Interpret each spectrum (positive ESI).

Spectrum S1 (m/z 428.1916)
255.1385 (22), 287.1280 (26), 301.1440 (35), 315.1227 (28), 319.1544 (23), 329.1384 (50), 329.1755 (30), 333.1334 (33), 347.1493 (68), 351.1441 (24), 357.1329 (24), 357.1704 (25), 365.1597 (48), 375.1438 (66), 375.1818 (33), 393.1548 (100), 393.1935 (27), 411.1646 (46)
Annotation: Likely formula C20H26O9 ([M+NH4]+, ion C20H30NO9+). (p = 0.97). Retention 5.6 min.
Annotated peaks: m/z 411.1646 C20H27O9+ (loss of NH3); m/z 393.1548 C20H25O8+ (loss of H2O + NH3); m/z 375.1438 C20H23O7+ (loss of 2 H2O + NH3); m/z 365.1597 C19H25O7+ (loss of CH5NO2); m/z 357.1329 C20H21O6+ (loss of H9NO3); m/z 351.1441 C18H23O7+ (loss of C2H7NO2); m/z 347.1493 C19H23O6+ (loss of CH7NO3); m/z 333.1334 C18H21O6+ (loss of C2H9NO3); m/z 329.1384 C19H21O5+ (loss of CH9NO4); m/z 319.1544 C18H23O5+ (loss of C2H7NO4); m/z 315.1227 C18H19O5+ (loss of C2H11NO4); m/z 301.1440 C18H21O4+ (loss of C2H9NO5); m/z 287.1280 C17H19O4+ (loss of C3H11NO5); m/z 255.1385 C17H19O2+ (loss of C3H11NO7)

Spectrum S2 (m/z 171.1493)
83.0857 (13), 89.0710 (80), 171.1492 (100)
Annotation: Likely formula C9H18N2O ([M+H]+, ion C9H19N2O+). (p = 0.94). Retention 5.6 min.
Structure candidates for C9H18N2O [M+H]+, most likely first: 8% 2-amino-N-cyclohexylpropanamide, CC(N)C(=O)NC1CCCCC1; 4% 2-(methylamino)-N-(1-methylcyclopentyl)acetamide, CNCC(=O)NC1(C)CCCC1; 4% 1-Cyclohexyl-3-ethylurea, CCNC(=O)NC1CCCCC1; 84% something else
Annotated peaks: m/z 171.1492 C9H19N2O+ precursor; m/z 89.0710 C3H9N2O+ (loss of C6H10); m/z 83.0857 C6H11+ (loss of C3H8N2O)

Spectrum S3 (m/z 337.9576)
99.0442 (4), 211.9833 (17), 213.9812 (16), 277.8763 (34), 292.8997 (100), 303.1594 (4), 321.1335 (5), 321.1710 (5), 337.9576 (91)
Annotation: Level 4: C14H9BrClNO2 | [M+H]+. Retention 5.6 min.

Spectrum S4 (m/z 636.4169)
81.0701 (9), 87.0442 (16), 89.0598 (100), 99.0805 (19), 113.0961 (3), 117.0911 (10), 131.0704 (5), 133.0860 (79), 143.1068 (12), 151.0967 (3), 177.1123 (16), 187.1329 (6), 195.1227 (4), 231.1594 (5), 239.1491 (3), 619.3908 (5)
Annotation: Likely formula C28H58O14 ([M+NH4]+, ion C28H62NO14+). (p = 0.99). Retention 5.6 min.
Annotated peaks: m/z 619.3908 C28H59O14+ (loss of NH3); m/z 231.1594 C12H23O4+; m/z 187.1329 C10H19O3+; m/z 177.1123 C8H17O4+; m/z 143.1068 C8H15O2+; m/z 133.0860 C6H13O3+; m/z 131.0704 C6H11O3+; m/z 117.0911 C6H13O2+; m/z 99.0805 C6H11O+; m/z 89.0598 C4H9O2+; m/z 87.0442 C4H7O2+; m/z 81.0701 C6H9+

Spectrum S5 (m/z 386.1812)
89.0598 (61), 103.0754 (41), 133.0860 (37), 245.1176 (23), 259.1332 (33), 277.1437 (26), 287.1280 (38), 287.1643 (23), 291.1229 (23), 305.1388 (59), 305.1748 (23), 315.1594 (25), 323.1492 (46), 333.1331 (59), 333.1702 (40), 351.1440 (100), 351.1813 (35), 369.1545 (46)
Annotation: Likely formula C18H24O8 ([M+NH4]+, ion C18H28NO8+). (p = 0.98). Retention 5.6 min.
Annotated peaks: m/z 369.1545 C18H25O8+ (loss of NH3); m/z 351.1440 C18H23O7+ (loss of H2O + NH3); m/z 333.1331 C18H21O6+ (loss of 2 H2O + NH3); m/z 323.1492 C17H23O6+ (loss of CH5NO2); m/z 305.1388 C17H21O5+ (loss of CH7NO3); m/z 291.1229 C16H19O5+ (loss of C2H9NO3); m/z 287.1280 C17H19O4+ (loss of CH9NO4); m/z 277.1437 C16H21O4+ (loss of C2H7NO4); m/z 259.1332 C16H19O3+ (loss of C2H9NO5); m/z 245.1176 C15H17O3+ (loss of C3H11NO5); m/z 133.0860 C6H13O3+; m/z 103.0754 C5H11O2+; m/z 89.0598 C4H9O2+

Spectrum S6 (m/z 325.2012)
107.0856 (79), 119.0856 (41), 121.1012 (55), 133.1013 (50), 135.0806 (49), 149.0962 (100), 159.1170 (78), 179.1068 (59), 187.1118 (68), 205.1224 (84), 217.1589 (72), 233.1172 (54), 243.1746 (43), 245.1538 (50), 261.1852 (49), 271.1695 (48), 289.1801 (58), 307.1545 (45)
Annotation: Ion formula C18H29O5+; adduct and structure open. (p = 0.99). Retention 5.6 min.
Annotated peaks: m/z 289.1801 C18H25O3+ (loss of 2 H2O); m/z 271.1695 C18H23O2+ (loss of 3 H2O); m/z 261.1852 C17H25O2+ (loss of CH2O2 + H2O); m/z 245.1538 C16H21O2+ (loss of C2H8O3); m/z 243.1746 C17H23O+ (loss of CH6O4); m/z 217.1589 C15H21O+ (loss of C3H8O4); m/z 205.1224 C13H17O2+ (loss of C5H12O3); m/z 179.1068 C11H15O2+ (loss of C7H14O3); m/z 159.1170 C12H15+ (loss of C6H14O5); m/z 149.0962 C10H13O+ (loss of C8H16O4); m/z 135.0806 C9H11O+ (loss of C9H18O4); m/z 133.1013 C10H13+ (loss of C8H16O5); m/z 121.1012 C9H13+; m/z 119.0856 C9H11+; m/z 107.0856 C8H11+

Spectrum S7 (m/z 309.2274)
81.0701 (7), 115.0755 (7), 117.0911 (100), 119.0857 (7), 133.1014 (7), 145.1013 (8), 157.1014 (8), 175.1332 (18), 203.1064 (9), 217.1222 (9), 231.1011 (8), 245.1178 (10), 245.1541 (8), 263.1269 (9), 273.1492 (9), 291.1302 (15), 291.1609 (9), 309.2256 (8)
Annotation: Likely formula C15H32O6 ([M+H]+, ion C15H33O6+). (p = 0.99). Retention 5.6 min.
Annotated peaks: m/z 309.2256 C15H33O6+ precursor; m/z 175.1332 C9H19O3+ (loss of C6H14O3); m/z 157.1014 C12H13+ (loss of C3H20O6); m/z 145.1013 C11H13+ (loss of C4H20O6); m/z 133.1014 C10H13+ (loss of C5H20O6); m/z 119.0857 C9H11+ (loss of C6H22O6); m/z 117.0911 C6H13O2+ (loss of C9H20O4); m/z 115.0755 C6H11O2+ (loss of C9H22O4); m/z 81.0701 C6H9+

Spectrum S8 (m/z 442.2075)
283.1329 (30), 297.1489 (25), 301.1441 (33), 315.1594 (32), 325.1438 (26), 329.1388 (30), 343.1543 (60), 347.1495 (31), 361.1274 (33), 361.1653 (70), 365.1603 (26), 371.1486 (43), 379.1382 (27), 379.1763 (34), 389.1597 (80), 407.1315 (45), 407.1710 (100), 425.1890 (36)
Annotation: Likely formula C21H28O9 ([M+NH4]+, ion C21H32NO9+). (p = 0.98). Retention 5.6 min.
Annotated peaks: m/z 407.1710 C21H27O8+ (loss of H2O + NH3); m/z 389.1597 C21H25O7+ (loss of 2 H2O + NH3); m/z 379.1763 C20H27O7+ (loss of CH5NO2); m/z 379.1382 C19H23O8+ (loss of C2H9NO); m/z 371.1486 C21H23O6+ (loss of H9NO3); m/z 365.1603 C19H25O7+ (loss of C2H7NO2); m/z 361.1653 C20H25O6+ (loss of CH7NO3); m/z 361.1274 C19H21O7+ (loss of C2H11NO2); m/z 347.1495 C19H23O6+ (loss of C2H9NO3); m/z 343.1543 C20H23O5+ (loss of CH9NO4); m/z 329.1388 C19H21O5+ (loss of C2H11NO4); m/z 325.1438 C20H21O4+ (loss of CH11NO5); m/z 315.1594 C19H23O4+ (loss of C2H9NO5); m/z 301.1441 C18H21O4+ (loss of C3H11NO5); m/z 297.1489 C19H21O3+ (loss of C2H11NO6); m/z 283.1329 C18H19O3+ (loss of C3H13NO6)

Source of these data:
Source given for the study: environmental samples
Instrument: Q Exactive
Study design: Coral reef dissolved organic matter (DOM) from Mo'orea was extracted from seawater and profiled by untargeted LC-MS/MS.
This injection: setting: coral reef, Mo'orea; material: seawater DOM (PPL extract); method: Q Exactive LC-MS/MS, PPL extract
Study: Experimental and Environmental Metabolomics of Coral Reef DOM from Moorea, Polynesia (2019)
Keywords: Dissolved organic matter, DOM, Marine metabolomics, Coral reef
